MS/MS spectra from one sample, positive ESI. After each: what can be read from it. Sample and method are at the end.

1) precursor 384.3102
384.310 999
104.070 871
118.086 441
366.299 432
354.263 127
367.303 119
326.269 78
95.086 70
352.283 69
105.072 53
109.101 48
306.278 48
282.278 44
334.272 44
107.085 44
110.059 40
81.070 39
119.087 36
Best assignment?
Composition C22H42NO4+; not identified further. Estimated probability 0.99. Retention 13.9 min.
Fragment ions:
  81.070 = C6H9+
  95.086 = C7H11+
  104.070 = C4H10NO2+
  107.085 = C8H11+
  109.101 = C8H13+
  110.059 = C6H8NO+
  118.086 = C5H12NO2+
  282.278 = C18H36NO+
  306.278 = C20H36NO+ (C2H6O3 lost)
  326.269 = C19H36NO3+ (C3H6O lost)
  334.272 = C21H36NO2+ (CH6O2 lost)
  352.283 = C21H38NO3+ (CH4O lost)
  354.263 = C20H36NO4+ (C2H6 lost)
  366.299 = C22H40NO3+ (H2O lost)
  384.310 = C22H42NO4+ (precursor)

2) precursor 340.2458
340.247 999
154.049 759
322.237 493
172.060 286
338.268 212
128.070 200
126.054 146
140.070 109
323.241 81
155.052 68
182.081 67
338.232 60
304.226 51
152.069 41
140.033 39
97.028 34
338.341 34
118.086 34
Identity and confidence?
Likely formula C19H33NO4 ([M+H]+, ion C19H34NO4+). Estimated probability 0.96. Retention 13.9 min.
Fragment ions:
  97.028 = C5H5O2+
  118.086 = C5H12NO2+
  126.054 = C6H8NO2+
  128.070 = C6H10NO2+
  140.070 = C7H10NO2+
  154.049 = C7H8NO3+
  172.060 = C7H10NO4+
  182.081 = C9H12NO3+
  304.226 = C19H30NO2+ (2 H2O lost)
  322.237 = C19H32NO3+ (H2O lost)
  340.247 = C19H34NO4+ (precursor)

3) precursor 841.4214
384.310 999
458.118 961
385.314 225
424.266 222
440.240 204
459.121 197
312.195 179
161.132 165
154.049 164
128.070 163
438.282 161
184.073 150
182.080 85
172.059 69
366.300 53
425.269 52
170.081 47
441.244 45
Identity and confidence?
No annotation. Retention 14.0 min.

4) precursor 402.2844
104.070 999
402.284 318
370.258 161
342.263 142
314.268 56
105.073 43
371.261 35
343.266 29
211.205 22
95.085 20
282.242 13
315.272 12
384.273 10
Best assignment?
Ion formula probably C21H40NO6+. Class: Carboxylic acids and derivatives. Estimated probability 0.61. Retention 14.0 min.
Fragment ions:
  104.070 = C4H10NO2+
  314.268 = C18H36NO3+ (C3H4O3 lost)
  342.263 = C19H36NO4+ (C2H4O2 lost)
  370.258 = C20H36NO5+ (CH4O lost)
  402.284 = C21H40NO6+ (precursor)

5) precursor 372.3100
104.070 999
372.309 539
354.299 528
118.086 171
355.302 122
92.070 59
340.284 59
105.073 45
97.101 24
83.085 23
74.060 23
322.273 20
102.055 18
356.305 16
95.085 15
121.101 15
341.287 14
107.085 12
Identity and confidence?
Composition C21H42NO4+; not identified further. Class: Carboxylic acids and derivatives. Estimated probability 1.00. Retention 14.1 min.
Fragment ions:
  92.070 = C3H10NO2+
  104.070 = C4H10NO2+
  118.086 = C5H12NO2+
  340.284 = C20H38NO3+ (CH4O lost)
  354.299 = C21H40NO3+ (H2O lost)
  372.309 = C21H42NO4+ (precursor)

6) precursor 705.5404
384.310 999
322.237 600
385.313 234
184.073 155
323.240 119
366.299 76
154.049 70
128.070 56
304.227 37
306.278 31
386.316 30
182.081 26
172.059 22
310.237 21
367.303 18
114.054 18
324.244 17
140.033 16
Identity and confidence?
Unassigned. Retention 14.2 min.

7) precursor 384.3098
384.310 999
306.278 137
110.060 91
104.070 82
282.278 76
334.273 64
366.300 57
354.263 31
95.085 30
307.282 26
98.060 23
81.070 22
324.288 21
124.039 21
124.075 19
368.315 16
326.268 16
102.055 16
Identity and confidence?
Composition C22H42NO4+; not identified further. Estimated probability 0.99. Retention 14.3 min.
Fragment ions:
  81.070 = C6H9+
  95.085 = C7H11+
  98.060 = C5H8NO+
  102.055 = C4H8NO2+
  104.070 = C4H10NO2+
  110.060 = C6H8NO+
  124.039 = C6H6NO2+
  124.075 = C7H10NO+
  282.278 = C18H36NO+
  306.278 = C20H36NO+ (C2H6O3 lost)
  324.288 = C20H38NO2+ (C2H4O2 lost)
  326.268 = C19H36NO3+ (C3H6O lost)
  334.273 = C21H36NO2+ (CH6O2 lost)
  354.263 = C20H36NO4+ (C2H6 lost)
  366.300 = C22H40NO3+ (H2O lost)
  384.310 = C22H42NO4+ (precursor)

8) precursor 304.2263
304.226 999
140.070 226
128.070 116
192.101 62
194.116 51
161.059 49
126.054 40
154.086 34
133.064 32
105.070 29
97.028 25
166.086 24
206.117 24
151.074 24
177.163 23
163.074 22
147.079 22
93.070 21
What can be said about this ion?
Composition C19H30NO2+; not identified further. Estimated probability 0.99. Retention 14.3 min.
Fragment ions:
  93.070 = C7H9+
  97.028 = C5H5O2+
  105.070 = C8H9+
  126.054 = C6H8NO2+
  128.070 = C6H10NO2+
  133.064 = C9H9O+
  140.070 = C7H10NO2+
  151.074 = C9H11O2+
  154.086 = C8H12NO2+
  161.059 = C10H9O2+
  166.086 = C9H12NO2+
  177.163 = C13H21+
  192.101 = C11H14NO2+
  206.117 = C12H16NO2+ (C7H14 lost)
  304.226 = C19H30NO2+ (precursor)

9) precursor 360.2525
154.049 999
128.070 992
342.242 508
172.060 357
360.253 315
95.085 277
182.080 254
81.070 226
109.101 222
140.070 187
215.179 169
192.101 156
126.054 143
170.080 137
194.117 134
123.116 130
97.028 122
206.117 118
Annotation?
Likely formula C22H33NO3 ([M+H]+, ion C22H34NO3+). Estimated probability 0.93. Retention 14.4 min.
Fragment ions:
  81.070 = C6H9+
  95.085 = C7H11+
  97.028 = C5H5O2+
  109.101 = C8H13+
  123.116 = C9H15+
  126.054 = C6H8NO2+
  128.070 = C6H10NO2+
  140.070 = C7H10NO2+
  154.049 = C7H8NO3+
  170.080 = C8H12NO3+
  182.080 = C9H12NO3+
  192.101 = C11H14NO2+
  194.117 = C11H16NO2+
  206.117 = C12H16NO2+
  215.179 = C16H23+
  342.242 = C22H32NO2+ (H2O lost)
  360.253 = C22H34NO3+ (precursor)

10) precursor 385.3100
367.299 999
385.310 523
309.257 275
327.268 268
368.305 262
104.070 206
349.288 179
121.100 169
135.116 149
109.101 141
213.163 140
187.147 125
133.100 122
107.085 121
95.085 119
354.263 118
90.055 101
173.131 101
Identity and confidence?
Composition C26H41O2+; not identified further. Estimated probability 1.00. Retention 14.5 min.
Fragment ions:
  95.085 = C7H11+
  107.085 = C8H11+
  109.101 = C8H13+
  121.100 = C9H13+
  133.100 = C10H13+
  135.116 = C10H15+
  173.131 = C13H17+
  187.147 = C14H19+
  213.163 = C16H21+
  309.257 = C23H33+ (C3H8O2 lost)
  327.268 = C23H35O+ (C3H6O lost)
  349.288 = C26H37+ (2 H2O lost)
  367.299 = C26H39O+ (H2O lost)
  385.310 = C26H41O2+ (precursor)

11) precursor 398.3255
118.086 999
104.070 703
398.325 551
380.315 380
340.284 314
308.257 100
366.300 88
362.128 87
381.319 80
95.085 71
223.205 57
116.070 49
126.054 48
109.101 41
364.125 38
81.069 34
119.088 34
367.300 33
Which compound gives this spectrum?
Composition C23H44NO4+; not identified further. Class: Carboxylic acids and derivatives. Estimated probability 1.00. Retention 14.5 min.
Fragment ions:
  95.085 = C7H11+
  104.070 = C4H10NO2+
  109.101 = C8H13+
  116.070 = C5H10NO2+
  118.086 = C5H12NO2+
  126.054 = C6H8NO2+
  223.205 = C15H27O+
  308.257 = C19H34NO2+ (C4H10O2 lost)
  340.284 = C20H38NO3+ (C3H6O lost)
  366.300 = C22H40NO3+ (CH4O lost)
  380.315 = C23H42NO3+ (H2O lost)
  398.325 = C23H44NO4+ (precursor)

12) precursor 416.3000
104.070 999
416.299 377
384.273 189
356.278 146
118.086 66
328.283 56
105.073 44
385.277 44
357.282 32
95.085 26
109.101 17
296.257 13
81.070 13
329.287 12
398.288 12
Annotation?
Ion formula probably C22H42NO6+. Estimated probability 0.69. Retention 14.5 min.
Fragment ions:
  104.070 = C4H10NO2+
  118.086 = C5H12NO2+
  328.283 = C19H38NO3+ (C3H4O3 lost)
  356.278 = C20H38NO4+ (C2H4O2 lost)
  384.273 = C21H38NO5+ (CH4O lost)
  416.299 = C22H42NO6+ (precursor)

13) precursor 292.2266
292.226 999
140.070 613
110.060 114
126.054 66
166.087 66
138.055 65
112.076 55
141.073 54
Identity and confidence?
Composition C18H30NO2+; not identified further. Estimated probability 1.00. Retention 14.6 min.
Fragment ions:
  110.060 = C6H8NO+
  112.076 = C6H10NO+
  126.054 = C6H8NO2+
  138.055 = C7H8NO2+
  140.070 = C7H10NO2+
  166.087 = C9H12NO2+
  292.226 = C18H30NO2+ (precursor)

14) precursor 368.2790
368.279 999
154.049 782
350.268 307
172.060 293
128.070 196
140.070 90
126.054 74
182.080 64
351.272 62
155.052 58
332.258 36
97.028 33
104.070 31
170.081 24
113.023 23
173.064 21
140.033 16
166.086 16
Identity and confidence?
Composition C21H38NO4+; not identified further. Estimated probability 1.00. Retention 14.6 min.
Fragment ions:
  97.028 = C5H5O2+
  126.054 = C6H8NO2+
  128.070 = C6H10NO2+
  140.070 = C7H10NO2+
  154.049 = C7H8NO3+
  172.060 = C7H10NO4+
  182.080 = C9H12NO3+
  332.258 = C21H34NO2+ (2 H2O lost)
  350.268 = C21H36NO3+ (H2O lost)
  368.279 = C21H38NO4+ (precursor)

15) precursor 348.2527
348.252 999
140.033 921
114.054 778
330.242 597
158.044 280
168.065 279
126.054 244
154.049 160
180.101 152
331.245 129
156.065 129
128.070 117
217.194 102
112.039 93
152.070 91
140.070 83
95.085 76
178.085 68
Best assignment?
Composition C21H34NO3+; not identified further. Estimated probability 1.00. Retention 14.6 min.
Fragment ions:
  95.085 = C7H11+
  112.039 = C5H6NO2+
  114.054 = C5H8NO2+
  126.054 = C6H8NO2+
  128.070 = C6H10NO2+
  140.033 = C6H6NO3+
  140.070 = C7H10NO2+
  152.070 = C8H10NO2+
  154.049 = C7H8NO3+
  156.065 = C7H10NO3+
  168.065 = C8H10NO3+
  178.085 = C10H12NO2+
  217.194 = C16H25+
  330.242 = C21H32NO2+ (H2O lost)
  348.252 = C21H34NO3+ (precursor)

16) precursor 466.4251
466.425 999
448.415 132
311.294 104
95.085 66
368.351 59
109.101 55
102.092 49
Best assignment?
Composition C29H56NO3+; not identified further. Estimated probability 0.95. Retention 14.7 min.
Fragment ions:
  95.085 = C7H11+
  102.092 = C5H12NO+
  109.101 = C8H13+
  311.294 = C20H39O2+
  368.351 = C23H46NO2+ (C6H10O lost)
  448.415 = C29H54NO2+ (H2O lost)
  466.425 = C29H56NO3+ (precursor)

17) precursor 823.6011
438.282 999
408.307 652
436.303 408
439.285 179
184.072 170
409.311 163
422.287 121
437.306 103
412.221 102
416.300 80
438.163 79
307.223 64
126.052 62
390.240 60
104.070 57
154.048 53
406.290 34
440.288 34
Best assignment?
Unknown. Retention 14.7 min.

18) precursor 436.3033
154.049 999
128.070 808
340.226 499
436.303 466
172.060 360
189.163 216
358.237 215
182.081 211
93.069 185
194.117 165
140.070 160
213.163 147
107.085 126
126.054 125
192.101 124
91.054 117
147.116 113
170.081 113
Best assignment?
Composition C23H43NNaO5+; not identified further. This ion alone may not settle the call. Estimated probability 0.93. Retention 14.8 min.
Fragment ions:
  91.054 = C7H7+
  93.069 = C7H9+
  107.085 = C8H11+
  126.054 = C6H8NO2+
  128.070 = C6H10NO2+
  140.070 = C7H10NO2+
  147.116 = C11H15+
  154.049 = C7H8NO3+
  170.081 = C8H12NO3+
  172.060 = C7H10NO4+
  182.081 = C9H12NO3+
  189.163 = C14H21+
  192.101 = C11H14NO2+
  194.117 = C11H16NO2+
  213.163 = C16H21+
  436.303 = C23H43NNaO5+ (precursor)

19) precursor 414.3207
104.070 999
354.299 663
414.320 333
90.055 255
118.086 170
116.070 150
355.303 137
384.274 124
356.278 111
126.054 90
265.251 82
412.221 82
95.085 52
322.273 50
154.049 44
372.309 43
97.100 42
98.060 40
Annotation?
Composition C23H44NO5+; not identified further. Class: Carboxylic acids and derivatives. Estimated probability 0.96. Retention 14.8 min.
Fragment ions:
  90.055 = C3H8NO2+
  95.085 = C7H11+
  97.100 = C7H13+
  98.060 = C5H8NO+
  104.070 = C4H10NO2+
  116.070 = C5H10NO2+
  118.086 = C5H12NO2+
  126.054 = C6H8NO2+
  154.049 = C7H8NO3+
  265.251 = C18H33O+
  322.273 = C20H36NO2+ (C3H8O3 lost)
  354.299 = C21H40NO3+ (C2H4O2 lost)
  356.278 = C20H38NO4+ (C3H6O lost)
  372.309 = C21H42NO4+ (C2H2O lost)
  384.274 = C21H38NO5+ (C2H6 lost)
  414.320 = C23H44NO5+ (precursor)

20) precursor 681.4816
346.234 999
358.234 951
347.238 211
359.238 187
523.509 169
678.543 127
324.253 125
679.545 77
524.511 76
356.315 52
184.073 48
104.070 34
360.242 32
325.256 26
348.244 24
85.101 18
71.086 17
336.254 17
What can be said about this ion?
Unassigned. Retention 15.1 min.

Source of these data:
Species: Melophlus (sponge)
Preparation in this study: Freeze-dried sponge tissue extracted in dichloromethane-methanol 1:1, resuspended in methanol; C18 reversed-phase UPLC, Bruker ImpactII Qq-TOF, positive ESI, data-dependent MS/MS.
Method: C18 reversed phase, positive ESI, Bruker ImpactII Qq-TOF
Setting: Guam
Material: frozen sponge tissue
Extract: dichloromethane-methanol (1:1)
Title: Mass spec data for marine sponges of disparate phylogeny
